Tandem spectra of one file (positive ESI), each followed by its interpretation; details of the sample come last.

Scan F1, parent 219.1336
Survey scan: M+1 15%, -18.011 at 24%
60.0444 = 738 = C2H6NO+ | 74.0601 = 999 = C3H8NO+ | 86.0963 = 816 = C5H12N+ | 132.1022 = 241 = C6H14NO2+
Annotation: C9H19N2O4+; most likely C9H18N2O4 as [M+H]+. No structure assigned. Likely class: Carboxylic acids and derivatives. Eluted at 33 s. Collision energy 50.
Ranked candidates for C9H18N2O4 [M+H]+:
Serylleucine, CC(C)CC(NC(=O)C(N)CO)C(=O)O (0.13)
other (0.87)

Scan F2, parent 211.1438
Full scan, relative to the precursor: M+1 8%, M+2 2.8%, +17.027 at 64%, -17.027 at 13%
70.0650 = 873 = C4H8N+ | 72.0807 = 122 = C4H10N+ | 86.0964 = 153 = C5H12N+ | 90.9076 = 80 | 98.0600 = 999 = C5H8NO+ | 111.0552 = 145 = C5H7N2O+ | 211.1443 = 150 = C11H19N2O2+ precursor
Annotation: The ion is C11H19N2O2+. Likely class: Carboxylic acids and derivatives. Eluted at 33 s. Collision energy 50.

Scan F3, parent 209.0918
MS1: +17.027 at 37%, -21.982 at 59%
64.9260 = 181 | 70.0653 = 999 = C4H8N+ | 84.0445 = 543 = C4H6NO+ | 120.0088 = 177 | 181.0974 = 446 = C9H13N2O2+
Annotation: The ion is C10H13N2O3+. Likely class: Carboxylic acids and derivatives. Eluted at 33 s. Collision energy 50.
Ranked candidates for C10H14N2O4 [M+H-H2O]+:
PyroGlu-Pro, O=C1CCC(C(=O)N2CCCC2C(=O)O)N1 (0.15)
other (0.85)

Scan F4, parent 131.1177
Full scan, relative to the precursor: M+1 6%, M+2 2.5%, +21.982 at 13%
46.0287 = 311 = CH4NO+ | 58.0286 = 330 = C2H4NO+ | 65.9255 = 136 | 69.0699 = 598 = C5H9+ | 72.0806 = 253 = C4H10N+ | 84.0443 = 194 | 84.0808 = 169 = C5H10N+ | 85.0476 = 288 | 85.0842 = 370 | 86.0962 = 999 = C5H12N+ | 88.8752 = 140 | 103.0539 = 220 | 114.0914 = 369 = C6H12NO+ | 131.1181 = 189 = C6H15N2O+ precursor
Annotation: C6H15N2O+; most likely C6H14N2O as [M+H]+. No structure assigned. Likely class: Carboxylic acids and derivatives. Eluted at 34 s. Collision energy 50.
Ranked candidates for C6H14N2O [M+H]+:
N-(5-aminopentyl)formamide, NCCCCCNC=O (0.45)
other (0.55)

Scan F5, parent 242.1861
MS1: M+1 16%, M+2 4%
68.0347 = 138 | 68.8982 = 185 | 84.0806 = 999 = C5H10N+ | 85.0399 = 271 = C3H5N2O+ | 86.0963 = 581 = C5H12N+ | 112.0754 = 267 = C6H10NO+ | 113.1067 = 206 = C6H13N2+ | 114.0738 = 160 | 141.1021 = 440 = C7H13N2O+ | 152.1430 = 220 = C10H18N+ | 197.1657 = 292 | 225.1598 = 838 = C12H21N2O2+ | 242.1866 = 172 = C12H24N3O2+ precursor
Annotation: The ion is C12H24N3O2+. Eluted at 34 s. Collision energy 50.

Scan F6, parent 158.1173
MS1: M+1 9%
44.0494 = 324 = C2H6N+ | 56.0494 = 726 = C3H6N+ | 70.0651 = 240 = C4H8N+ | 84.0442 = 168 = C4H6NO+ | 91.0046 = 140 | 112.0759 = 204 = C6H10NO+ | 112.1120 = 999 = C7H14N+ | 158.1174 = 310 = C8H16NO2+ precursor
Annotation: C8H16NO2+; most likely C8H15NO2 as [M+H]+. No structure assigned. Likely class: Carboxylic acids and derivatives. Eluted at 34 s. Collision energy 50.
Ranked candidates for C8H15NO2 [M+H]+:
2-(ethenylamino)-4-methylpentanoic acid, C=CNC(CC(C)C)C(=O)O (0.15)
2-methyl-4-(2-methylpropyl)-1,3-oxazolidin-5-one, CC(C)CC1NC(C)OC1=O (0.09)
2-(pentylideneamino)propanoic acid, CCCCC=NC(C)C(=O)O (0.06)
C=CNC(C(=O)O)C(C)CC (in silico) (0.05)
other (0.65)

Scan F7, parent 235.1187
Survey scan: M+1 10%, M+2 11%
70.0650 = 299 = C4H8N+ | 82.0525 = 188 | 83.8998 = 90 | 93.0439 = 104 = C5H5N2+ | 110.0711 = 999 = C5H8N3+ | 162.1025 = 105 = C9H12N3+ | 207.1240 = 111 = C10H15N4O+ | 235.1181 = 719 = C11H15N4O2+ precursor
Annotation: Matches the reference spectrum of Cyclo(his-pro). Formula C11H14N4O2, ion [M+H]+, structure O=C1NC(Cc2cnc[nH]2)C(=O)N2CCCC12. Class: Carboxylic acids and derivatives. Eluted at 34 s. Collision energy 50.

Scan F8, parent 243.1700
58.0649 = 130 = C3H8N+ | 70.0652 = 287 = C4H8N+ | 84.0446 = 426 = C4H6NO+ | 84.0808 = 611 = C5H10N+ | 86.0964 = 407 = C5H12N+ | 98.0598 = 850 = C5H8NO+ | 98.0961 = 999 = C6H12N+ | 126.0550 = 150 = C6H8NO2+ | 173.1211 = 139 | 197.1299 = 150
Annotation: The ion is C12H23N2O3+. Eluted at 34 s. Collision energy 50.

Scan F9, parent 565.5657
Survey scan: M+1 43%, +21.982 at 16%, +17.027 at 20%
282.2787 = 999 = C18H36NO+ | 310.3103 = 817 = C20H40NO+ | 345.3524 = 158 | 394.3862 = 152 | 560.9879 = 173
Annotation: The ion is C36H73N2O2+. Eluted at 34 s. Collision energy 50.
Ranked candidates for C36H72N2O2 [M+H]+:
N-[2-(hexadecanoylamino)ethyl]octadecanamide, CCCCCCCCCCCCCCCCCC(=O)NCCNC(=O)CCCCCCCCCCCCCCC (0.22)
N-[4-(hexadecanoylamino)butyl]hexadecanamide, CCCCCCCCCCCCCCCC(=O)NCCCCNC(=O)CCCCCCCCCCCCCCC (0.04)
other (0.74)

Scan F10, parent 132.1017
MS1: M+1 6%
44.0494 = 123 = C2H6N+ | 56.0495 = 95 | 57.0334 = 221 | 58.0287 = 83 | 58.0651 = 40 | 68.0495 = 48 | 69.0698 = 66 = C5H9+ | 86.0598 = 65 | 86.0963 = 999 = C5H12N+
Annotation: [M+H]+ of C6H13NO2. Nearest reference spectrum Leucine, CC(C)CC(N)C(=O)O; the fit is partial, so an isomer is as likely. Class: Organic acids and derivatives / Carboxylic acids and derivatives. Eluted at 34 s. Collision energy 50.

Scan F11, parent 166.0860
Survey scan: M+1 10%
93.0698 = 42 = C7H9+ | 103.0541 = 116 = C8H7+ | 120.0806 = 999 = C8H10N+
Annotation: Level 2: Phenylalanine | C9H11NO2 | [M+H]+ | C(=O)(O)C(N)Cc1ccccc1. Belongs to Organic acids and derivatives / Carboxylic acids and derivatives. Eluted at 34 s. Collision energy 50.

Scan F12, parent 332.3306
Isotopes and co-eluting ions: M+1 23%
58.0650 = 391 = C3H8N+ | 91.0541 = 999 = C7H7+ | 240.2685 = 211 = C16H34N+ | 332.3308 = 333 = C23H42N+ precursor
Annotation: Benzyl-dimethyl-tetradecylammonium, CCCCCCCCCCCCCC[N+](C)(C)Cc1ccccc1 or a close isomer (C23H42N, [M]+). Likely class: Benzene and substituted derivatives. Eluted at 34 s. Collision energy 50.
Ranked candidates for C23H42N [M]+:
Benzyl-dimethyl-tetradecylammonium, CCCCCCCCCCCCCC[N+](C)(C)Cc1ccccc1 (0.97)
other (0.03)

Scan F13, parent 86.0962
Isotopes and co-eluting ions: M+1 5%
41.0385 = 134 = C3H5+ | 42.0338 = 21 = C2H4N+ | 43.0542 = 130 = C3H7+ | 44.0494 = 437 = C2H6N+ | 57.0572 = 24 | 58.0651 = 22 = C3H8N+ | 69.0698 = 187 = C5H9+ | 86.0963 = 999 = C5H12N+ precursor
Annotation: The ion is C5H12N+. Possibly formed in the source. Eluted at 34 s. Collision energy 50.

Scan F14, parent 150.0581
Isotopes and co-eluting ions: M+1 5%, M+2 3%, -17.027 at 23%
56.0494 = 999 = C3H6N+ | 61.0105 = 697 = C2H5S+ | 74.0236 = 71 = C2H4NO2+ | 87.0262 = 141 = C4H7S+ | 102.0552 = 113 = C4H8NO2+ | 104.0527 = 346 = C4H10NS+ | 133.0320 = 230 = C5H9O2S+
Annotation: Methionine, C5H11NO2S, [M+H]+, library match (level 2). SMILES CSCCC(N)C(=O)O. Compound class: Organic acids and derivatives > Carboxylic acids and derivatives. Eluted at 35 s. Collision energy 50.

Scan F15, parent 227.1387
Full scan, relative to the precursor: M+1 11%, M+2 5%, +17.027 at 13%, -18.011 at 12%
68.0494 = 486 = C4H6N+ | 70.0652 = 999 = C4H8N+ | 81.9799 = 290 | 82.0655 = 425 = C5H8N+ | 86.0964 = 322 = C5H12N+ | 124.1121 = 350 = C8H14N+ | 153.1383 = 643 = C9H17N2+ | 158.8994 = 304 | 181.1333 = 609 = C10H17N2O+ | 210.1335 = 304
Annotation: C11H19N2O3+; most likely C11H18N2O3 as [M+H]+. No structure assigned. Likely class: Carboxylic acids and derivatives. Eluted at 35 s. Collision energy 50.

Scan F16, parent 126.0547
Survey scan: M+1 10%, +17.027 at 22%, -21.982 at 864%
70.0653 = 461 = C4H8N+ | 109.0752 = 294 | 126.0551 = 999 = C6H8NO2+ precursor
Annotation: The ion is C6H8NO2+. Eluted at 35 s. Collision energy 50.

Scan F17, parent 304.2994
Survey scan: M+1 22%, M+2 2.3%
58.0650 = 362 = C3H8N+ | 91.0541 = 999 = C7H7+ | 212.2371 = 210 = C14H30N+ | 304.2995 = 360 = C21H38N+ precursor
Annotation: Benzododecinium, CCCCCCCCCCCC[N+](C)(C)Cc1ccccc1 or a close isomer (C21H38N, [M]+). Likely class: Benzene and substituted derivatives. Eluted at 35 s. Collision energy 50.
Ranked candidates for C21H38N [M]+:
Benzododecinium, CCCCCCCCCCCC[N+](C)(C)Cc1ccccc1 (0.97)
other (0.03)

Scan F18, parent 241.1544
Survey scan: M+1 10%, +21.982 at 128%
70.0653 = 462 = C4H8N+ | 72.0762 = 320 | 72.0807 = 999 = C4H10N+ | 82.0652 = 701 = C5H8N+ | 84.0807 = 314 = C5H10N+ | 86.0965 = 602 = C5H12N+
Annotation: The ion is C12H21N2O3+. Likely class: Carboxylic acids and derivatives. Eluted at 36 s. Collision energy 50.

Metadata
Organism or sample type: Escherichia coli
Mass spectrometer: Thermo Orbitrap Exploris 240
Strain: clinical isolate
Material: culture supernatant
Dose: 4x MIC
Time: 0 h
Study: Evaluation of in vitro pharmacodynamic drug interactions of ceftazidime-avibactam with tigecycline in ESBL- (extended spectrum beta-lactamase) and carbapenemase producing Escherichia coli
